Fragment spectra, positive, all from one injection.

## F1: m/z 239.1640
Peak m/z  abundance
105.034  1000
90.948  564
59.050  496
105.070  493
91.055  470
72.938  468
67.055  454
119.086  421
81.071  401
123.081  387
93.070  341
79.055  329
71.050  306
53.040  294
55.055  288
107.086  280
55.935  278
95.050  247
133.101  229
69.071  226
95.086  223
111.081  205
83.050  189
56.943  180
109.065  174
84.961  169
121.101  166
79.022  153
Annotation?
Ion C14H23O3+, likely [M+H]+ of C14H22O3; structure open. (p = 0.96). It comes off at 5.5 min.
Peak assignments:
- m/z 133.101 C10H13+
- m/z 123.081 C8H11O+
- m/z 121.101 C9H13+
- m/z 119.086 C9H11+
- m/z 111.081 C7H11O+
- m/z 109.065 C7H9O+
- m/z 107.086 C8H11+
- m/z 105.070 C8H9+
- m/z 105.034 C7H5O+
- m/z 95.086 C7H11+
- m/z 95.050 C6H7O+
- m/z 93.070 C7H9+
- m/z 91.055 C7H7+
- m/z 83.050 C5H7O+
- m/z 81.071 C6H9+
- m/z 79.055 C6H7+
- m/z 71.050 C4H7O+
- m/z 69.071 C5H9+
- m/z 67.055 C5H7+
- m/z 59.050 C3H7O+
- m/z 55.055 C4H7+
- m/z 53.040 C4H5+

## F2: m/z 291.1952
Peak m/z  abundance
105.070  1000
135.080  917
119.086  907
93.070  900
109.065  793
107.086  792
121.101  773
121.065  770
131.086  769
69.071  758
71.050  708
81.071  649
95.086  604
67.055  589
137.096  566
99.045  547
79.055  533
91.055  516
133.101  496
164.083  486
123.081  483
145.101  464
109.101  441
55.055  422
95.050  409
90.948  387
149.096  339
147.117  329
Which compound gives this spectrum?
The ion is C18H27O3+. (p = 1.00). It comes off at 6.1 min.
Peak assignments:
- m/z 149.096 C10H13O+
- m/z 147.117 C11H15+
- m/z 137.096 C9H13O+
- m/z 135.080 C9H11O+
- m/z 133.101 C10H13+
- m/z 131.086 C10H11+
- m/z 123.081 C8H11O+
- m/z 121.101 C9H13+
- m/z 121.065 C8H9O+
- m/z 119.086 C9H11+
- m/z 109.101 C8H13+
- m/z 109.065 C7H9O+
- m/z 107.086 C8H11+
- m/z 105.070 C8H9+
- m/z 99.045 C5H7O2+
- m/z 95.086 C7H11+
- m/z 95.050 C6H7O+
- m/z 93.070 C7H9+
- m/z 91.055 C7H7+
- m/z 81.071 C6H9+
- m/z 79.055 C6H7+
- m/z 71.050 C4H7O+
- m/z 69.071 C5H9+
- m/z 67.055 C5H7+
- m/z 55.055 C4H7+

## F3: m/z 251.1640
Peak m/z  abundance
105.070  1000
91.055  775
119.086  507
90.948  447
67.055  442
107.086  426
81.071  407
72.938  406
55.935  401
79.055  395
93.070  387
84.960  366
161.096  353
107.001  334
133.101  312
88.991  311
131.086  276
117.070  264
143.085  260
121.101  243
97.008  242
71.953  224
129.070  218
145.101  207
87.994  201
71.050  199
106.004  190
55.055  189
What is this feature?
The ion is C15H23O3+. (p = 1.00). It comes off at 6.0 min.
Peak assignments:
- m/z 145.101 C11H13+
- m/z 133.101 C10H13+
- m/z 131.086 C10H11+
- m/z 129.070 C10H9+
- m/z 121.101 C9H13+
- m/z 119.086 C9H11+
- m/z 117.070 C9H9+
- m/z 107.086 C8H11+
- m/z 105.070 C8H9+
- m/z 93.070 C7H9+
- m/z 91.055 C7H7+
- m/z 81.071 C6H9+
- m/z 79.055 C6H7+
- m/z 71.050 C4H7O+
- m/z 67.055 C5H7+
- m/z 55.055 C4H7+
Chance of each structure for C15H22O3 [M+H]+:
- Carabrone, C=C1C(=O)OC2CC3(C)C(CCC(C)O)C3CC12 (0.14)
- isotrichodermol, CC1=CC2OC3C(O)CC(C)(C2(C)CC1)C31CO1 (0.04)
- other (0.82)

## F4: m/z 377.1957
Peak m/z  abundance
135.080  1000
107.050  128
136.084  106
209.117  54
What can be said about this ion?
C21H28O6, seen as [M+H]+. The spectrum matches Bisphenol A bis(2,3-dihydroxypropyl) ether, CC(C)(c1ccc(OCC(O)CO)cc1)c1ccc(OCC(O)CO)cc1 (MSI level 2). It comes off at 6.3 min.
Peak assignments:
- m/z 135.080 C9H11O+
- m/z 107.050 C7H7O+

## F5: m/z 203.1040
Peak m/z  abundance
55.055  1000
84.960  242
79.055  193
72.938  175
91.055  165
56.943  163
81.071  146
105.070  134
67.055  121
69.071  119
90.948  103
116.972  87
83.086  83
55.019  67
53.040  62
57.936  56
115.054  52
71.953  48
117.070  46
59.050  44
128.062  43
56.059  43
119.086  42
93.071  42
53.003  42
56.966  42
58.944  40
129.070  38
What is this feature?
Ion C11H16NaO2+, likely [M+Na]+ of C11H16O2; structure open. Another ion of the same compound would help confirm this. (p = 0.92). It comes off at 6.5 min.
Peak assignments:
- m/z 119.086 C9H11+ (loss of C2H5NaO2)
- m/z 117.070 C9H9+ (loss of C2H7NaO2)
- m/z 115.054 C9H7+ (loss of C2H9NaO2)
- m/z 105.070 C8H9+ (loss of C3H7NaO2)
- m/z 93.071 C7H9+
- m/z 91.055 C7H7+
- m/z 83.086 C6H11+
- m/z 81.071 C6H9+
- m/z 79.055 C6H7+
- m/z 69.071 C5H9+
- m/z 67.055 C5H7+
- m/z 59.050 C3H7O+
- m/z 55.055 C4H7+
- m/z 55.019 C3H3O+
- m/z 53.040 C4H5+
- m/z 53.003 C3HO+

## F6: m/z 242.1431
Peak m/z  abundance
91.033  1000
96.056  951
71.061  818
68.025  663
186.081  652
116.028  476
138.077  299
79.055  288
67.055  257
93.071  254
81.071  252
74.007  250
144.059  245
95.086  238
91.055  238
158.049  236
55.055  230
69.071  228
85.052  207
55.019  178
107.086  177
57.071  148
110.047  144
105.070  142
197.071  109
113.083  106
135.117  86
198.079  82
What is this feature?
[M+H]+ of C10H19N5S. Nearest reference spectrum Terbutryn, CCNc1nc(NC(C)(C)C)nc(SC)n1; the fit is partial, so an isomer is as likely. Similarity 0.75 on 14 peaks. It comes off at 6.7 min.
Peak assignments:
- m/z 144.059 C5H10N3S+ (loss of C5H10N2)
- m/z 138.077 C5H8N5+
- m/z 116.028 C3H6N3S+
- m/z 113.083 C4H9N4+
- m/z 96.056 C4H6N3+
- m/z 91.033 C2H7N2S+
- m/z 74.007 C2H4NS+
- m/z 71.061 C3H7N2+
- m/z 57.071 C4H9+

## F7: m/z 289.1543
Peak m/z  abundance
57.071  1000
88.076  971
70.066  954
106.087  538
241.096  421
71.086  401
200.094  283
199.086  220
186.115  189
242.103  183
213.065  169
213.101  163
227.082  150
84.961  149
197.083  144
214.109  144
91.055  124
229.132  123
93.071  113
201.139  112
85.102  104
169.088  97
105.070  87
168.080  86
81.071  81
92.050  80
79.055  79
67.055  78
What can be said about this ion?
The ion is C16H21N2O3+. (p = 0.92). It comes off at 6.6 min.
Peak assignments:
- m/z 227.082 C13H11N2O2+ (loss of C3H10O)
- m/z 106.087 C4H12NO2+
- m/z 105.070 C8H9+
- m/z 93.071 C7H9+
- m/z 92.050 C6H6N+
- m/z 91.055 C7H7+
- m/z 88.076 C4H10NO+
- m/z 85.102 C6H13+
- m/z 81.071 C6H9+
- m/z 79.055 C6H7+
- m/z 71.086 C5H11+
- m/z 70.066 C4H8N+
- m/z 67.055 C5H7+
- m/z 57.071 C4H9+

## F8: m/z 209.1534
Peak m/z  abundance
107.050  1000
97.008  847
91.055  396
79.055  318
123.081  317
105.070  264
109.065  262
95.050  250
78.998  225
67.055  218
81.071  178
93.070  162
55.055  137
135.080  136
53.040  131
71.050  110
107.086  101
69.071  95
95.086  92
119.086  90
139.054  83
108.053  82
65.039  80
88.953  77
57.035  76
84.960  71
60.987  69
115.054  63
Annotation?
Ion C13H21O2+, likely [M+H]+ of C13H20O2; structure open. (p = 0.91). It comes off at 6.2 min.
Peak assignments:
- m/z 135.080 C9H11O+ (loss of C4H10O)
- m/z 123.081 C8H11O+ (loss of C5H10O)
- m/z 119.086 C9H11+ (loss of C4H10O2)
- m/z 109.065 C7H9O+
- m/z 107.086 C8H11+
- m/z 107.050 C7H7O+
- m/z 105.070 C8H9+
- m/z 95.086 C7H11+
- m/z 95.050 C6H7O+
- m/z 93.070 C7H9+
- m/z 91.055 C7H7+
- m/z 81.071 C6H9+
- m/z 79.055 C6H7+
- m/z 71.050 C4H7O+
- m/z 69.071 C5H9+
- m/z 67.055 C5H7+
- m/z 65.039 C5H5+
- m/z 57.035 C3H5O+
- m/z 55.055 C4H7+
- m/z 53.040 C4H5+

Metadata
Species: Desmonostoc muscorum
MS platform: Q Exactive Focus
Study design: Solid-phase extraction fractions of increasing polarity (n-hexane, ethyl acetate, methanol) from the cyanobacterium Desmonostoc muscorum LEGE 12446 were analysed by LC-MS/MS for natural products.
Preparation in this study: SPE fractionation with n-hexane, ethyl acetate and methanol; analysed on a Q Exactive Focus.
Material: cyanobacterial biomass extract
Strain: LEGE 12446
Method: Q Exactive Focus
Title: Desmonostoc muscorum LEGE 12446
Accession: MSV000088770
